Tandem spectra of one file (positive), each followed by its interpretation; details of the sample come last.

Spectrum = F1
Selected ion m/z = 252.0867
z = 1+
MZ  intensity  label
97.0270  5  C5H5O2+
99.0812  10  C6H11O+
120.0814  51  C8H10N+
134.0605  10  C8H8NO+
149.0615  19
166.0853  8  C9H12NO2+
167.0907  13
176.9998  6
192.0607  10
206.0803  100  C11H12NO3+
223.0939  17
234.0832  15
235.1319  10
252.0884  43  precursor
END
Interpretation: C12H14NO5+; most likely C12H13NO5 as [M+H]+. No structure assigned. Estimated probability 0.92. Eluted at 2.0 min.
Chance of each structure for C12H13NO5 [M+H]+: n-carboxyacetyl-d-phenylalanine, O=C(O)CC(=O)NC(Cc1ccccc1)C(=O)O 0.13 | none of these 0.87

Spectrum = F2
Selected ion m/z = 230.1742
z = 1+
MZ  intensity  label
81.0693  11  C6H9+
94.0632  14
149.1231  13
164.9946  13
210.9903  5
212.1638  100  C12H22NO2+
213.1570  17
END
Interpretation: Composition C12H24NO3+; not identified further. Estimated probability 0.98. Eluted at 3.7 min.

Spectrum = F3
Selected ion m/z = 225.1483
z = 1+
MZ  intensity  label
79.0538  10  C6H7+
81.0339  6  C5H5O+
81.0697  7  C6H9+
83.0504  8
91.0552  7  C7H7+
93.0709  64  C7H9+
96.0534  8
109.0675  6
109.0973  6
117.0716  5
123.0787  9  C8H11O+
129.0681  5  C10H9+
133.1035  8
135.1162  7  C10H15+
141.0879  6
145.1094  8
145.9940  8
147.1199  24
148.0808  5
152.0588  7
161.1286  11
171.1212  14
179.1437  10  C12H19O+
189.1289  25
198.9875  6
207.1385  100  C13H19O2+
208.0034  6
208.1429  5
END
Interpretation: Composition C13H21O3+; not identified further. Estimated probability 0.98. Eluted at 5.1 min.

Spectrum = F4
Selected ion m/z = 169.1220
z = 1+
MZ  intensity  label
81.0703  6  C6H9+
109.0639  6  C7H9O+
109.1020  20  C8H13+
123.1162  100  C9H15+
124.1188  4
133.1008  8  C10H13+
145.9855  6
149.0240  15
151.1111  37  C10H15O+
152.1138  7
169.1206  76  precursor
END
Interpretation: Composition C10H17O2+; not identified further. Estimated probability 1.00. Eluted at 5.3 min.

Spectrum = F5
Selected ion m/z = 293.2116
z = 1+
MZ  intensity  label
83.0843  8  C6H11+
105.0694  6  C8H9+
107.0842  39  C8H11+
109.1053  7
121.1010  10  C9H13+
122.1024  6
125.0948  10  C8H13O+
133.1199  7
135.0805  7  C9H11O+
167.0261  8
169.1037  6
173.0959  7
206.0800  7
219.1375  6  C14H19O2+
220.0213  8
220.1017  8
234.9959  7
241.1456  7
242.0737  6
247.2003  6
257.1952  17
275.2011  100  C18H27O2+
276.2049  9
277.2144  10
280.0911  9
289.1815  7
291.1886  25
293.2104  52  precursor
END
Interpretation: Composition C18H29O3+; not identified further. Estimated probability 0.97. Eluted at 5.8 min.

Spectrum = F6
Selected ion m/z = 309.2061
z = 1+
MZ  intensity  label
125.0947  3  C8H13O+
137.0977  3
149.1335  3
153.0912  3
189.1099  7  C9H17O4+
211.1309  2
223.1306  5
263.2054  2
273.1859  7  C18H25O2+
291.1948  100  C18H27O3+
292.1972  18
293.2114  4
309.2065  11  precursor
END
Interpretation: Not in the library, but it fragments like FA 18:3;O2 offset by -2.0157 = -H2. (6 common, 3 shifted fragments) Likely C18H28O4, observed as [M+H]+. The scaffold is a hypothesis. Eluted at 6.5 min.

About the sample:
Organism: Citrus sinensis
MS platform: maXis 4G
Sample: material: leaf; extract: ethanol (100%)
Project: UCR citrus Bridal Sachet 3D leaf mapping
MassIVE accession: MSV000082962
